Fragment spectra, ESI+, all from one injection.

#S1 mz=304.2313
m/z 55.0546 intensité 16 = C4H7+
m/z 57.0702 intensité 14 = C4H9+
m/z 61.0109 intensité 33 = C2H5S+
m/z 67.0544 intensité 10 = C5H7+
m/z 69.0700 intensité 34 = C5H9+
m/z 71.0857 intensité 10 = C5H11+
m/z 79.0544 intensité 6 = C6H7+
m/z 81.0699 intensité 11 = C6H9+
m/z 83.0856 intensité 18 = C6H11+
m/z 93.0701 intensité 8 = C7H9+
m/z 95.0857 intensité 17 = C7H11+
m/z 97.0649 intensité 9 = C6H9O+
m/z 97.1013 intensité 15 = C7H13+
m/z 107.0857 intensité 10 = C8H11+
m/z 109.1014 intensité 9 = C8H13+
m/z 111.0807 intensité 8 = C7H11O+
m/z 111.1169 intensité 10 = C8H15+
m/z 113.0602 intensité 25 = C6H9O2+
m/z 121.1012 intensité 12 = C9H13+
m/z 125.0960 intensité 8 = C8H13O+
m/z 135.1172 intensité 11 = C10H15+
m/z 139.1121 intensité 8 = C9H15O+
m/z 149.1324 intensité 5 = C11H17+
m/z 191.1796 intensité 25 = C14H23+
m/z 209.1906 intensité 24 = C14H25O+
m/z 227.2006 intensité 12 = C14H27O2+
m/z 287.2044 intensité 100 = C16H31O2S+
m/z 304.2322 intensité 10 = precursor
-> Composition C16H34NO2S+; not identified further. RT = 377 s

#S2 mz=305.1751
m/z 55.0545 intensité 10 = C4H7+
m/z 61.0109 intensité 5
m/z 67.0544 intensité 8 = C5H7+
m/z 69.0700 intensité 10 = C5H9+
m/z 81.0699 intensité 6 = C6H9+
m/z 83.0857 intensité 5 = C6H11+
m/z 91.0543 intensité 5 = C7H7+
m/z 93.0701 intensité 9 = C7H9+
m/z 95.0856 intensité 12 = C7H11+
m/z 105.0701 intensité 6 = C8H9+
m/z 109.1014 intensité 6 = C8H13+
m/z 121.1014 intensité 9 = C9H13+
m/z 123.0807 intensité 8 = C8H11O+
m/z 135.0806 intensité 13 = C9H11O+
m/z 149.0963 intensité 83 = C10H13O+
m/z 151.0756 intensité 100 = C9H11O2+
m/z 175.0757 intensité 7 = C11H11O2+
m/z 177.0913 intensité 28 = C11H13O2+
m/z 180.1022 intensité 13
m/z 189.0912 intensité 39 = C12H13O2+
m/z 191.1068 intensité 24 = C12H15O2+
m/z 203.1068 intensité 7 = C13H15O2+
m/z 259.1700 intensité 8 = C17H23O2+
m/z 269.1537 intensité 16 = C18H21O2+
m/z 287.1645 intensité 20 = C18H23O3+
m/z 287.2020 intensité 8
m/z 288.2077 intensité 8
m/z 305.1750 intensité 14 = precursor
-> Composition C18H25O4+; not identified further. RT = 377 s

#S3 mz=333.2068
m/z 55.0546 intensité 9 = C4H7+
m/z 69.0701 intensité 14 = C5H9+
m/z 79.0542 intensité 7 = C6H7+
m/z 81.0701 intensité 13 = C6H9+
m/z 93.0701 intensité 14 = C7H9+
m/z 95.0858 intensité 12 = C7H11+
m/z 105.0704 intensité 9 = C8H9+
m/z 107.0857 intensité 14 = C8H11+
m/z 109.1016 intensité 11 = C8H13+
m/z 119.0859 intensité 11 = C9H11+
m/z 121.1015 intensité 14 = C9H13+
m/z 133.1017 intensité 7 = C10H13+
m/z 137.0964 intensité 12 = C9H13O+
m/z 149.0962 intensité 19 = C10H13O+
m/z 151.0758 intensité 7 = C9H11O2+
m/z 163.1120 intensité 14 = C11H15O+
m/z 165.0913 intensité 100 = C10H13O2+
m/z 175.1116 intensité 9 = C12H15O+
m/z 177.0913 intensité 14 = C11H13O2+
m/z 189.0911 intensité 12 = C12H13O2+
m/z 191.1067 intensité 8 = C12H15O2+
m/z 199.1122 intensité 7 = C14H15O+
m/z 203.1071 intensité 69 = C13H15O2+
m/z 205.1227 intensité 16 = C13H17O2+
m/z 217.1225 intensité 11 = C14H17O2+
m/z 297.1852 intensité 28 = C20H25O2+
m/z 315.1959 intensité 43 = C20H27O3+
m/z 333.2063 intensité 26 = precursor
-> Composition C20H29O4+; not identified further. RT = 378 s

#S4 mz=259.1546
m/z 55.0182 intensité 5 = C3H3O+
m/z 55.0546 intensité 76 = C4H7+
m/z 69.0702 intensité 3
m/z 71.0493 intensité 4
m/z 73.0286 intensité 45 = C3H5O2+
m/z 81.0703 intensité 4
m/z 83.0856 intensité 100 = C6H11+
m/z 87.0442 intensité 20 = C4H7O2+
m/z 88.0138 intensité 2
m/z 105.0547 intensité 36 = C4H9O3+
m/z 136.1132 intensité 3
m/z 155.1073 intensité 4 = C9H15O2+
m/z 185.1185 intensité 3
m/z 187.1329 intensité 4
-> Ion formula probably C13H23O5+. RT = 379 s

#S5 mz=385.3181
m/z 57.0702 intensité 9 = C4H9+
m/z 60.0560 intensité 8
m/z 67.0544 intensité 3 = C5H7+
m/z 69.0701 intensité 3 = C5H9+
m/z 70.0653 intensité 47 = C4H8N+
m/z 71.0494 intensité 3 = C4H7O+
m/z 71.0856 intensité 4 = C5H11+
m/z 72.0809 intensité 6 = C4H10N+
m/z 81.0699 intensité 3 = C6H9+
m/z 85.1013 intensité 3 = C6H13+
m/z 88.0760 intensité 1 = C4H10NO+
m/z 95.0858 intensité 5 = C7H11+
m/z 97.0763 intensité 2 = C5H9N2+
m/z 109.1013 intensité 3 = C8H13+
m/z 112.0872 intensité 14 = C5H10N3+
m/z 113.0711 intensité 2 = C5H9N2O+
m/z 114.1030 intensité 4 = C5H12N3+
m/z 115.0868 intensité 9 = C5H11N2O+
m/z 116.0708 intensité 19 = C5H10NO2+
m/z 130.0978 intensité 5 = C5H12N3O+
m/z 141.0660 intensité 1 = C6H9N2O2+
m/z 158.0927 intensité 26 = C6H12N3O2+
m/z 175.1193 intensité 14 = C6H15N4O2+
m/z 228.2322 intensité 2 = C14H30NO+
m/z 325.2863 intensité 1 = C19H37N2O2+
m/z 326.2693 intensité 7 = C19H36NO3+
m/z 368.2909 intensité 5 = C20H38N3O3+
m/z 385.3175 intensité 100 = precursor
-> Putatively C14:0 N-Acyl Arginine (C20H40N4O3, [M+H]+): CCCCCCCCCCCCCC(=O)NC(CCCN=C(N)N)C(=O)O Chain isomers are possible. RT = 380 s

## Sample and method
Sample origin: Mus musculus
Acquired on: Q Exactive
Project: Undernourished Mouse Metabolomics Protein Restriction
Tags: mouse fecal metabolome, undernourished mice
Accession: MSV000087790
